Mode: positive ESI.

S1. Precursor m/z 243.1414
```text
	75.0270 / 199 <C3H7S+>
	93.0705 / 200 <C7H9+>
	99.0268 / 1000 <C5H7S+>
	105.0704 / 173 <C8H9+>
	107.0860 / 270 <C8H11+>
	121.1015 / 158 <C9H13+>
	133.1014 / 793 <C10H13+>
	167.0891 / 366 <C10H15S+>
	173.1327 / 298 <C13H17+>
	243.1414 / 587 <C13H23O2S+ precursor>
```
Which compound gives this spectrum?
Ion formula C13H23O2S+; adduct and structure open. Eluted at 4.1 min.

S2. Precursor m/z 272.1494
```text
	99.0446 / 582 <C5H7O2+>
	123.0807 / 126 <C8H11O+>
	130.0865 / 375
	140.0708 / 322
	158.0814 / 1000 <C7H12NO3+>
	193.1229 / 191 <C12H17O2+>
	209.1181 / 126 <C12H17O3+>
	237.1128 / 316 <C13H17O4+>
	254.1750 / 151
	255.1228 / 326 <C13H19O5+>
```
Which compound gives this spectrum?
Tentative composition C13H22NO5+. Eluted at 4.1 min.

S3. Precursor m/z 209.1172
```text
	93.0704 / 466 <C7H9+>
	99.0445 / 1000 <C5H7O2+>
	107.0860 / 425 <C8H11+>
	109.0652 / 627 <C7H9O+>
	145.1012 / 638 <C11H13+>
	149.0963 / 483 <C10H13O+>
	151.0755 / 407 <C9H11O2+>
	153.0912 / 490 <C9H13O2+>
	163.1118 / 595 <C11H15O+>
	191.1066 / 824 <C12H15O2+>
```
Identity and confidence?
Ion formula C12H17O3+; adduct and structure open. Eluted at 4.1 min.

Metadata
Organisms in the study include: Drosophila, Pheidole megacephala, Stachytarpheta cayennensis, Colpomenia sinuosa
Instrument: Q Exactive
Extract: methanol (100%)
Latitude and longitude as deposited: 21.64 N, 158.07 W
Method: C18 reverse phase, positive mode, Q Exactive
Material: seawater dissolved organic matter
Study: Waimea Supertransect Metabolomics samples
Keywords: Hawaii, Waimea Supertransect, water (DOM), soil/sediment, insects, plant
